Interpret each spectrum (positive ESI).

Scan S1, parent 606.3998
- above 50% of base peak: 606.401 [precursor]
- 15-50%: 161.133 [C12H17+]
- below 15%: 70.065 [C4H8N+] / 85.029 [C4H5O2+] / 93.070 [C7H9+] / 101.023 [C4H5O3+] / 105.070 [C8H9+] / 107.085 [C8H11+] / 114.091 [C6H12NO+] / 119.086 [C9H11+] / 124.112 [C8H14N+] / 126.128 [C8H16N+] / 127.039 [C6H7O3+] / 145.101 [C11H13+] / 147.117 [C11H15+] / 159.117 [C12H15+] / 255.211 [C19H27+] / 588.390 [C34H54NO7+]
Which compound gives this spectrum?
Ion C34H56NO8+, likely [M+H]+ of C34H55NO8; structure open. Likely class: Steroids and steroid derivatives. (p = 0.93). RT = 522 s

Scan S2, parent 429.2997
- above 50% of base peak: 139.112 [C9H15O+]
- 15-50%: 81.070 [C6H9+] / 125.096 [C8H13O+] / 157.101 [C12H13+] / 213.164 [C16H21+] / 273.185 [C18H25O2+] / 411.289 [C27H39O3+] / 429.300 [precursor]
- below 15%: 85.065 [C5H9O+] / 93.070 [C7H9+] / 95.086 [C7H11+] / 107.085 [C8H11+] / 121.101 [C9H13+] / 131.085 [C10H11+] / 133.101 [C10H13+] / 145.101 [C11H13+] / 159.117 [C12H15+] / 225.164 [C17H21+]
What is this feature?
The ion is C27H41O4+. (p = 1.00). RT = 523 s

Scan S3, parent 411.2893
- above 50% of base peak: 139.112 [C9H15O+] / 411.291 [precursor]
- 15-50%: 81.070 [C6H9+] / 85.065 [C5H9O+] / 93.070 [C7H9+] / 95.086 [C7H11+] / 105.070 [C8H9+] / 107.086 [C8H11+] / 121.065 [C8H9O+] / 125.096 [C8H13O+] / 145.101 [C11H13+] / 157.101 [C12H13+] / 159.117 [C12H15+] / 171.117 [C13H15+] / 183.117 [C14H15+] / 237.164 [C18H21+] / 255.174 [C18H23O+] / 393.279 [C27H37O2+]
What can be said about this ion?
The ion is C27H39O3+. (p = 1.00). RT = 524 s

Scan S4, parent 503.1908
- above 50% of base peak: 137.060 [C8H9O2+]
- 15-50%: 175.075 [C11H11O2+] / 199.075 [C13H11O2+] / 311.127 [C19H19O4+] / 323.128 [C20H19O4+]
- below 15%: 85.029 [C4H5O2+] / 97.028 [C5H5O2+] / 161.060 [C10H9O2+] / 163.075 [C10H11O2+] / 187.076 [C12H11O2+] / 219.081 [C16H11O+] / 231.080 [C17H11O+] / 251.107 [C17H15O2+] / 259.075 [C18H11O2+] / 263.106 [C18H15O2+] / 279.101 [C18H15O3+] / 291.101 [C19H15O3+] / 292.108
Annotation?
The ion is C26H31O10+. (p = 1.00). RT = 524 s

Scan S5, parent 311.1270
- above 50% of base peak: 137.060 [C8H9O2+] / 219.081 [C16H11O+] / 251.107 [C17H15O2+] / 279.101 [C18H15O3+] / 311.127 [precursor]
- 15-50%: 187.075 [C12H11O2+] / 191.085 [C15H11+] / 247.075 [C17H11O2+]
- below 15%: 155.049 [C11H7O+] / 159.080 [C11H11O+] / 161.060 [C10H9O2+] / 190.077 [C15H10+•] / 218.073 / 220.088 / 236.083 [C16H12O2+•] / 264.078 / 281.081 [C17H13O4+] / 296.104 [C18H16O4+•]
Best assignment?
The ion is C19H19O4+. (p = 1.00). RT = 524 s

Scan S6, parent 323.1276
- above 50% of base peak: 137.060 [C8H9O2+] / 161.060 [C10H9O2+] / 291.101 [C19H15O3+] / 323.127 [precursor]
- 15-50%: 199.075 [C13H11O2+] / 203.086 [C16H11+] / 231.081 [C17H11O+] / 248.083 [C17H12O2+•] / 259.075 [C18H11O2+] / 260.083 [C18H12O2+•] / 263.106 [C18H15O2+] / 276.078 [C18H12O3+•]
- below 15%: 105.070 [C8H9+] / 133.065 [C9H9O+] / 177.055 [C10H9O3+] / 202.077 / 306.206 / 308.102
Identity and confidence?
The ion is C20H19O4+. (p = 1.00). RT = 524 s

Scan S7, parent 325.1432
- above 50% of base peak: 137.060 [C8H9O2+] / 175.075 [C11H11O2+]
- 15-50%: 85.028 [C4H5O2+] / 147.080 [C10H11O+] / 163.075 [C10H11O2+] / 169.065 [C12H9O+] / 325.143 [precursor]
- below 15%: 91.054 [C7H7+] / 97.029 [C5H5O2+] / 119.086 [C9H11+] / 127.039 [C6H7O3+] / 129.070 [C10H9+] / 131.049 [C9H7O+] / 141.070 [C11H9+] / 145.049 [C6H9O4+] / 161.060 [C10H9O2+] / 189.091 [C12H13O2+] / 201.091 [C13H13O2+]
What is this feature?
The ion is C20H21O4+. (p = 0.99). RT = 524 s

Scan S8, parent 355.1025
- above 50% of base peak: 163.039 [C9H7O3+]
- below 15%: 89.039 [C7H5+] / 117.033 [C8H5O+] / 135.044 [C8H7O2+] / 145.028 [C9H5O2+]
Best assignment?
Chlorogenic Acid, C16H18O9, [M+H]+, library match (level 2). SMILES O=C(C=Cc1ccc(O)c(O)c1)OC1CC(O)(C(=O)O)CC(O)C1O The isomer Cryptochlorogenic acid (O=C(C=Cc1ccc(O)c(O)c1)OC1C(O)CC(O)(C(=O)O)CC1O) fits about as well. Compound class: Organooxygen compounds. RT = 525 s

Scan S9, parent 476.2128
- above 50% of base peak: 73.029 [C3H5O2+] / 85.029 [C4H5O2+] / 97.028 [C5H5O2+] / 115.039 [C5H7O3+] / 165.091 [C10H13O2+]
- 15-50%: 127.039 [C6H7O3+] / 133.065 [C9H9O+] / 137.060 [C8H9O2+] / 145.050 [C6H9O4+]
- below 15%: 105.070 [C8H9+] / 109.028 [C6H5O2+] / 124.052 [C7H8O2+•] / 133.050 [C5H9O4+] / 144.066 / 162.076 [C6H12NO4+] / 163.060 [C6H11O5+] / 223.060 [C11H11O5+] / 241.071 [C11H13O6+]
What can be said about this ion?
Ion C21H34NO11+, likely [M+NH4]+ of C21H30O11; structure open. Likely class: Organooxygen compounds. (p = 0.99). RT = 526 s.
Chance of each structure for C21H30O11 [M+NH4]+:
Gein, C=CCc1ccc(OC2OC(COC3OCC(O)C(O)C3O)C(O)C(O)C2O)c(OC)c1 (0.44)
something else (0.56)

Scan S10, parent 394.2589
- above 50% of base peak: 121.065 [C8H9O+] / 376.248 [C22H34NO4+]
- 15-50%: 180.102 [C10H14NO2+]
- below 15%: 81.070 / 91.054 [C7H7+] / 93.070 [C7H9+] / 95.049 / 97.065 / 103.054 / 136.076 [C8H10NO+] / 163.039 / 192.102 / 210.149 [C12H20NO2+] / 256.191 [C14H26NO3+] / 330.207 / 332.222 [C20H30NO3+] / 350.233 [C20H32NO4+] / 394.258 [precursor]
Annotation?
Ion C22H36NO5+, likely [M+H]+ of C22H35NO5; structure open. (p = 0.87). RT = 527 s

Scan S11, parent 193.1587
- above 50% of base peak: 81.034 [C5H5O+] / 109.101 [C8H13+] / 119.086 [C9H11+] / 135.117 [C10H15+] / 193.159 [precursor]
- 15-50%: 81.070 [C6H9+] / 83.049 [C5H7O+] / 83.086 [C6H11+] / 93.070 [C7H9+] / 95.049 [C6H7O+] / 95.086 [C7H11+] / 105.070 [C8H9+] / 107.085 [C8H11+] / 121.101 [C9H13+] / 123.080 [C8H11O+] / 133.101 [C10H13+] / 137.096 [C9H13O+] / 175.148 [C13H19+]
What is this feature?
The ion is C13H21O+. (p = 1.00). RT = 528 s

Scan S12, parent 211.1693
- above 50% of base peak: 109.101 [C8H13+] / 135.117 [C10H15+]
- 15-50%: 81.070 [C6H9+] / 95.086 [C7H11+] / 107.086 [C8H11+] / 119.086 / 133.101 [C10H13+] / 137.096 [C9H13O+] / 175.148 [C13H19+] / 193.159 [C13H21O+]
- below 15%: 83.049 [C5H7O+] / 93.070 [C7H9+] / 109.065 [C7H9O+] / 121.101 [C9H13+] / 123.080 [C8H11O+] / 123.117 [C9H15+] / 151.112 [C10H15O+] / 151.148 [C11H19+]
What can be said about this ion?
The ion is C13H23O2+. (p = 1.00). RT = 528 s

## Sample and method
Source: Solanum lycopersicum
MS platform: Q Exactive
Study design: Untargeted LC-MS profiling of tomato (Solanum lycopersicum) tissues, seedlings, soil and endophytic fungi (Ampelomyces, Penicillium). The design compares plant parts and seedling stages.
Sample: extract: methanol-water (1:1); material: Leaves; method: Scherzo column, positive ESI, Q Exactive
Data set: Tomato Endophyte Positive Mode
MassIVE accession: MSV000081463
